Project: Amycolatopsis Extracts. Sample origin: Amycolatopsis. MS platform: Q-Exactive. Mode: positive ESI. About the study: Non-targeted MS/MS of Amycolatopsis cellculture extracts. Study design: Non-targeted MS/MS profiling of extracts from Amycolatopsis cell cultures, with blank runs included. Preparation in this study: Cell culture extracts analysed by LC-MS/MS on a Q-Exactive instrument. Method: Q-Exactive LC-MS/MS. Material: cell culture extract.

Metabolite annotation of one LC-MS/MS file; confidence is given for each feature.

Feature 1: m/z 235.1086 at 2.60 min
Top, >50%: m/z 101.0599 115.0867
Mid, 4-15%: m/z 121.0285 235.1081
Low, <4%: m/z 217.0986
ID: Ion formula C12H15N2O3+; adduct and structure open. Estimated probability 1.00.
Assigned peaks: 101.0599 C5H9O2+; 115.0867 C5H11N2O+; 121.0285 C7H5O2+; 235.1081 C12H15N2O3+ (precursor)

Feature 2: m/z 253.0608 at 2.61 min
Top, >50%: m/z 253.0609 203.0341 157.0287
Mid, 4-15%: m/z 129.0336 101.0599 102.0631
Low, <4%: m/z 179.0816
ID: Not annotated.

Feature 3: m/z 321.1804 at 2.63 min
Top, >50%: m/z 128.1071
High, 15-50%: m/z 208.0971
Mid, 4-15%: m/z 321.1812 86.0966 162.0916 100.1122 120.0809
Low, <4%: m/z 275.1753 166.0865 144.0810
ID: Likely formula C17H24N2O4 ([M+H]+, ion C17H25N2O4+). Likely class: Carboxylic acids and derivatives. Estimated probability 0.94.
Assigned peaks: 86.0966 C5H12N+; 100.1122 C6H14N+; 120.0809 C8H10N+; 128.1071 C7H14NO+; 162.0916 C10H12NO+; 208.0971 C11H14NO3+; 321.1812 C17H25N2O4+ (precursor)
Structure candidates for C17H24N2O4 [M+H]+, most likely first: CC(=O)NC(CC(C)C)C(=O)NC(Cc1ccccc1)C(=O)O, p=14%; none of these, p=86%

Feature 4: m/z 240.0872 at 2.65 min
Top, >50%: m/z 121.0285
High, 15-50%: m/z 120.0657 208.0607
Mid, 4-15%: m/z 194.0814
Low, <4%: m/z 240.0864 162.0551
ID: Likely formula C11H13NO5 ([M+H]+, ion C11H14NO5+). Likely class: Benzene and substituted derivatives. Estimated probability 0.98.
Assigned peaks: 120.0657 C4H10NO3+; 121.0285 C7H5O2+; 194.0814 C10H12NO3+ loss of CH2O2; 208.0607 C10H10NO4+ loss of CH4O; 240.0864 C11H14NO5+ (precursor)
Structure candidates for C11H13NO5 [M+H]+, most likely first: methyl (2S)-3-hydroxy-2-[(2-hydroxybenzoyl)amino]propanoate, COC(=O)C(CO)NC(=O)c1ccccc1O (in silico), p=10%; none of these, p=90%

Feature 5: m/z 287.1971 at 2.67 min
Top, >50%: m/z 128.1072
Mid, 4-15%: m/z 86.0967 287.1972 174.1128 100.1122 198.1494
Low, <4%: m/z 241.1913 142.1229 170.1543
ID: Likely formula C14H26N2O4 ([M+H]+, ion C14H27N2O4+). Estimated probability 0.93.
Assigned peaks: 86.0967 C5H12N+; 100.1122 C6H14N+; 128.1072 C7H14NO+; 174.1128 C8H16NO3+; 198.1494 C11H20NO2+ loss of C3H7NO2; 287.1972 C14H27N2O4+ (precursor)

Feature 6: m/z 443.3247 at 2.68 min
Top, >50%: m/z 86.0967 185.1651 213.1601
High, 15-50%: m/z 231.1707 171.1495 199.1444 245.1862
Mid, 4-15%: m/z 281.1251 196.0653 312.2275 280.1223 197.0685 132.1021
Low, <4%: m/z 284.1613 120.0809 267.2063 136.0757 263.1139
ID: Likely formula C22H42N4O5 ([M+H]+, ion C22H43N4O5+). Estimated probability 0.97.
Assigned peaks: 86.0967 C5H12N+; 132.1021 C6H14NO2+; 171.1495 C9H19N2O+; 185.1651 C10H21N2O+; 199.1444 C10H19N2O2+; 213.1601 C11H21N2O2+; 231.1707 C11H23N2O3+; 245.1862 C12H25N2O3+; 312.2275 C16H30N3O3+

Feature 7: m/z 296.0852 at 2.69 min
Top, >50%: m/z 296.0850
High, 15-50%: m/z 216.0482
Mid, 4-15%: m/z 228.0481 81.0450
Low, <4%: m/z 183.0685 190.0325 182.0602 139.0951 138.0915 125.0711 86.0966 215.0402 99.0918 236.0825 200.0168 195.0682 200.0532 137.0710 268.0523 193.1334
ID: Likely formula C16H13N3OS ([M+H]+, ion C16H14N3OS+). Estimated probability 0.95.
Assigned peaks: 81.0450 C4H5N2+; 125.0711 C6H9N2O+; 182.0602 C12H8NO+; 190.0325 C10H8NOS+; 216.0482 C12H10NOS+ loss of C4H4N2; 228.0481 C13H10NOS+ loss of C3H4N2; 296.0850 C16H14N3OS+ (precursor)
Structure candidates for C16H13N3OS [M+H]+, most likely first: Cn1c2ccccc2c2c(=O)c(Cc3cnc[nH]3)csc21, p=20%; none of these, p=80%

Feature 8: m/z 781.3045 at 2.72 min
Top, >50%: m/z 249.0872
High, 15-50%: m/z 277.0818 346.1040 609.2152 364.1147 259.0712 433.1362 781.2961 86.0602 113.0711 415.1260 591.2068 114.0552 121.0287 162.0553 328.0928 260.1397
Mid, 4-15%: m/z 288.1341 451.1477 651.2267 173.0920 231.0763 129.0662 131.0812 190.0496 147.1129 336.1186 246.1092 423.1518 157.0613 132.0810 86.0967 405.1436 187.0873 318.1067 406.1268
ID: Likely formula C32H44N8O15 ([M+H]+, ion C32H45N8O15+). Likely class: Carboxylic acids and derivatives. Estimated probability 0.98.
Assigned peaks: 86.0602 C4H8NO+; 86.0967 C5H12N+; 113.0711 C5H9N2O+; 114.0552 C5H8NO2+; 121.0287 C7H5O2+; 129.0662 C5H9N2O2+; 131.0812 C5H11N2O2+; 132.0810 C9H10N+; 147.1129 C6H15N2O2+; 157.0613 C6H9N2O3+; 162.0553 C9H8NO2+; 173.0920 C7H13N2O3+; 187.0873 C11H11N2O+; 190.0496 C10H8NO3+; 231.0763 C12H11N2O3+; 259.0712 C13H11N2O4+; 260.1397 C14H18N3O2+; 277.0818 C13H13N2O5+; 288.1341 C15H18N3O3+; 336.1186 C15H18N3O6+; 781.2961 C32H45N8O15+ (precursor)

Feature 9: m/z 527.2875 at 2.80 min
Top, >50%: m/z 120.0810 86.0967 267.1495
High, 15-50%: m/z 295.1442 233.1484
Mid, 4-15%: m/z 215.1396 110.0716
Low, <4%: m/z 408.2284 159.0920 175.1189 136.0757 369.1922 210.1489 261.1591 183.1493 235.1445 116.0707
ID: Likely formula C28H38N4O6 ([M+H]+, ion C28H39N4O6+). Likely class: Polypeptides. Estimated probability 0.99.
Assigned peaks: 86.0967 C5H12N+; 110.0716 C5H8N3+; 120.0810 C8H10N+; 215.1396 C10H19N2O3+; 233.1484 C10H21N2O4+; 267.1495 C17H19N2O+; 295.1442 C18H19N2O2+
Structure candidates for C28H38N4O6 [M+H]+, most likely first: CC(C)CC(NC(=O)C(Cc1ccccc1)NC(=O)C(N)Cc1ccccc1)C(=O)NC(C(=O)O)C(C)O (in silico), p=6%; CCC(C)C(NC(=O)C(Cc1ccccc1)NC(=O)C(N)Cc1ccccc1)C(=O)NC(C(=O)O)C(C)O (in silico), p=4%; none of these, p=90%

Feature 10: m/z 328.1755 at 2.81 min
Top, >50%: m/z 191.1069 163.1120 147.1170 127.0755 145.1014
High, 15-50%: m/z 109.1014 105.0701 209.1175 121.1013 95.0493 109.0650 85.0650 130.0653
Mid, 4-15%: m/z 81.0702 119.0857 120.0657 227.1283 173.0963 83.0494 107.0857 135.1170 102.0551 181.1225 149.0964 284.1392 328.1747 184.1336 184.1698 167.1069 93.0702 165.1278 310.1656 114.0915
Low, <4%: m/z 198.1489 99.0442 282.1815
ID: Ion formula C16H26NO6+; adduct and structure open. Estimated probability 1.00.
Assigned peaks: 81.0702 C6H9+; 83.0494 C5H7O+; 85.0650 C5H9O+; 93.0702 C7H9+; 95.0493 C6H7O+; 102.0551 C4H8NO2+; 105.0701 C8H9+; 107.0857 C8H11+; 109.0650 C7H9O+; 109.1014 C8H13+; 114.0915 C6H12NO+; 119.0857 C9H11+; 120.0657 C4H10NO3+; 121.1013 C9H13+; 127.0755 C7H11O2+; 130.0653 C9H8N+; 135.1170 C10H15+; 145.1014 C11H13+; 147.1170 C11H15+; 149.0964 C10H13O+; 163.1120 C11H15O+; 165.1278 C11H17O+; 167.1069 C10H15O2+; 173.0963 C12H13O+; 181.1225 C11H17O2+; 184.1336 C10H18NO2+; 184.1698 C11H22NO+; 191.1069 C12H15O2+; 209.1175 C12H17O3+; 227.1283 C12H19O4+; 310.1656 C16H24NO5+ loss of H2O; 328.1747 C16H26NO6+ (precursor)

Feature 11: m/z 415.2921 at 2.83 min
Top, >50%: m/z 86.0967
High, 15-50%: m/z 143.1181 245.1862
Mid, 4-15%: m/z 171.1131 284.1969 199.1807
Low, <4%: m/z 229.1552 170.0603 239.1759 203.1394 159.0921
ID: Likely formula C20H38N4O5 ([M+H]+, ion C20H39N4O5+). Estimated probability 0.99.
Assigned peaks: 86.0967 C5H12N+; 143.1181 C7H15N2O+; 171.1131 C8H15N2O2+; 199.1807 C11H23N2O+; 245.1862 C12H25N2O3+; 284.1969 C14H26N3O3+

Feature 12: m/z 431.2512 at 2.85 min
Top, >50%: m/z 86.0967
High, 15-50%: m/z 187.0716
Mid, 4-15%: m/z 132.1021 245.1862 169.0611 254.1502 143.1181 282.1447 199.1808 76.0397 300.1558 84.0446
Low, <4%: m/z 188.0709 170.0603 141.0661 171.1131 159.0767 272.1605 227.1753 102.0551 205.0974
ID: Not annotated.

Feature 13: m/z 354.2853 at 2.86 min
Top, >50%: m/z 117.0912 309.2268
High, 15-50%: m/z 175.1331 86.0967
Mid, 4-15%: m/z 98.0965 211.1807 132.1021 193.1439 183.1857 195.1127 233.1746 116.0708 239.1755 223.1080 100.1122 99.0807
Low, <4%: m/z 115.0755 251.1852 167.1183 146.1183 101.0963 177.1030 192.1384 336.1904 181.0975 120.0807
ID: Likely formula C17H36O6 ([M+NH4]+, ion C17H40NO6+). Likely class: Organooxygen compounds. Estimated probability 0.93.
Assigned peaks: 99.0807 C6H11O+; 117.0912 C6H13O2+; 175.1331 C9H19O3+; 193.1439 C9H21O4+; 309.2268 C15H33O6+ loss of C2H7N
Structure candidates for C17H36O6 [M+NH4]+, most likely first: CCOCC(C)OCC(C)OCC(C)OCC(C)OCC(C)O, p=43%; CCOC(C)COC(C)COC(C)COC(C)COC(C)CO, p=11%; CCOCCCOCCCOCCCOCCCOCCCO (in silico), p=3%; none of these, p=43%

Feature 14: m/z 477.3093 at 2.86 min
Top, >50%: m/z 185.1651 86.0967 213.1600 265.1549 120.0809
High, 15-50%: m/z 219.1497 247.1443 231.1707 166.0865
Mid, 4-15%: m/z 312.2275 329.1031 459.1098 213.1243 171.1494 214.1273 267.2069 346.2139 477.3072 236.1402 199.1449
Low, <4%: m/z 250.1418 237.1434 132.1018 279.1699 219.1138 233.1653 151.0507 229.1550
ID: Likely formula C25H40N4O5 ([M+H]+, ion C25H41N4O5+). Likely class: Polypeptides. Estimated probability 0.97.
Assigned peaks: 86.0967 C5H12N+; 120.0809 C8H10N+; 166.0865 C9H12NO2+; 171.1494 C9H19N2O+; 185.1651 C10H21N2O+; 199.1449 C10H19N2O2+; 213.1243 C10H17N2O3+; 213.1600 C11H21N2O2+; 219.1497 C13H19N2O+; 231.1707 C11H23N2O3+; 236.1402 C12H18N3O2+; 247.1443 C14H19N2O2+; 265.1549 C14H21N2O3+; 267.2069 C15H27N2O2+; 312.2275 C16H30N3O3+; 346.2139 C19H28N3O3+; 477.3072 C25H41N4O5+ (precursor)
Structure candidates for C25H40N4O5 [M+H]+, most likely first: CC(C)CC(N)C(=O)NC(C(=O)NC(C(=O)NC(Cc1ccccc1)C(=O)O)C(C)C)C(C)C (in silico), p=11%; CCC(C)C(N)C(=O)NC(C(=O)NC(C(=O)NC(Cc1ccccc1)C(=O)O)C(C)C)C(C)C (in silico), p=7%; none of these, p=82%

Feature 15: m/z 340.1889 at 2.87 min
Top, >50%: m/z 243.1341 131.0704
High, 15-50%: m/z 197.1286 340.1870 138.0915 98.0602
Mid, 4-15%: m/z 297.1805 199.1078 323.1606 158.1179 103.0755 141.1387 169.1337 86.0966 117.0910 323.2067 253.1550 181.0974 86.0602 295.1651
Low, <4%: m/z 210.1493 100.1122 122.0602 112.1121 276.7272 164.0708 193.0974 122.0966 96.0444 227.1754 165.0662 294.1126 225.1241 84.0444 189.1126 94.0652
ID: Ion formula C16H26N3O5+; adduct and structure open. Estimated probability 0.95.
Assigned peaks: 86.0602 C4H8NO+; 86.0966 C5H12N+; 98.0602 C5H8NO+; 103.0755 C5H11O2+; 117.0910 C6H13O2+; 131.0704 C6H11O3+; 138.0915 C8H12NO+; 141.1387 C8H17N2+; 158.1179 C8H16NO2+; 169.1337 C9H17N2O+; 181.0974 C9H13N2O2+; 197.1286 C10H17N2O2+; 199.1078 C9H15N2O3+; 243.1341 C11H19N2O4+ loss of C5H7NO; 253.1550 C13H21N2O3+ loss of C3H5NO2; 295.1651 C15H23N2O4+ loss of CH3NO; 297.1805 C15H25N2O4+ loss of HNCO; 323.1606 C16H23N2O5+ loss of NH3; 340.1870 C16H26N3O5+ (precursor)

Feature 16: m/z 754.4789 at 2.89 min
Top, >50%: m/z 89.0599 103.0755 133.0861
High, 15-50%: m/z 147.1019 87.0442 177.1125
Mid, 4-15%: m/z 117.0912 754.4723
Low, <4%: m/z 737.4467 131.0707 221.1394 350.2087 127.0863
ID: Likely formula C33H68O17 ([M+NH4]+, ion C33H72NO17+). Likely class: Organooxygen compounds. Estimated probability 0.94.
Assigned peaks: 87.0442 C4H7O2+; 89.0599 C4H9O2+; 103.0755 C5H11O2+; 117.0912 C6H13O2+; 133.0861 C6H13O3+; 147.1019 C7H15O3+; 177.1125 C8H17O4+; 754.4723 C33H72NO17+ (precursor)
Structure candidates for C33H68O17 [M+NH4]+, most likely first: COCCOCCOCCOCCOCCOCCOCCOCCOCCOCCOCCOCCOCCOCCOCCOCCO, p=48%; none of these, p=52%

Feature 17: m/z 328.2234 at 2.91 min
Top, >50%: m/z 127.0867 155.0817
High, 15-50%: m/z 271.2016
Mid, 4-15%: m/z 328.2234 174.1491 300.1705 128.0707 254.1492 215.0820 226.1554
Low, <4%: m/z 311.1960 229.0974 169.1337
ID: Likely formula C16H29N3O4 ([M+H]+, ion C16H30N3O4+). Likely class: Polypeptides. Estimated probability 0.99.
Assigned peaks: 127.0867 C6H11N2O+; 128.0707 C6H10NO2+; 155.0817 C7H11N2O2+; 174.1491 C9H20NO2+; 226.1554 C11H20N3O2+; 254.1492 C12H20N3O3+ loss of C4H10O; 271.2016 C14H27N2O3+ loss of C2H3NO; 328.2234 C16H30N3O4+ (precursor)
Structure candidates for C16H29N3O4 [M+H]+, most likely first: CCCCOC(=O)C(NC(=O)C1CCCN1C(=O)CN)C(C)C (in silico), p=21%; none of these, p=79%

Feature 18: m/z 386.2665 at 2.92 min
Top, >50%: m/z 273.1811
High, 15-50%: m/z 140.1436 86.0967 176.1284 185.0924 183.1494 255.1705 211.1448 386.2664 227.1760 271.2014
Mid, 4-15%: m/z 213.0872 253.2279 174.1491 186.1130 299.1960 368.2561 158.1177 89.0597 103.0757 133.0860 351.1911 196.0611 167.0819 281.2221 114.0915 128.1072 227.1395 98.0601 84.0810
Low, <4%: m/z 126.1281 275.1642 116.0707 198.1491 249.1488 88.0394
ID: Likely formula C19H35N3O5 ([M+H]+, ion C19H36N3O5+). Estimated probability 0.92.
Assigned peaks: 84.0810 C5H10N+; 86.0967 C5H12N+; 98.0601 C5H8NO+; 103.0757 C5H11O2+; 114.0915 C6H12NO+; 128.1072 C7H14NO+; 140.1436 C9H18N+; 158.1177 C8H16NO2+; 167.0819 C8H11N2O2+; 174.1491 C9H20NO2+; 176.1284 C8H18NO3+; 183.1494 C10H19N2O+; 185.0924 C8H13N2O3+; 186.1130 C9H16NO3+; 196.0611 C9H10NO4+; 211.1448 C11H19N2O2+; 213.0872 C9H13N2O4+; 227.1395 C11H19N2O3+; 227.1760 C12H23N2O2+; 253.2279 C15H29N2O+; 255.1705 C13H23N2O3+; 271.2014 C14H27N2O3+; 273.1811 C13H25N2O4+; 281.2221 C16H29N2O2+; 299.1960 C15H27N2O4+ loss of C4H9NO; 368.2561 C19H34N3O4+ loss of H2O; 386.2664 C19H36N3O5+ (precursor)
Structure candidates for C19H35N3O5 [M+H]+, most likely first: CC(C)CC(N)C(=O)N1CCCC1C(=O)NC(CC(C)C)C(O)CC(=O)O (in silico), p=8%; CCOCCC1OC(O)CC1NC(=O)C1CCCN1C(=O)C(N)C(C)(C)C, p=4%; none of these, p=88%
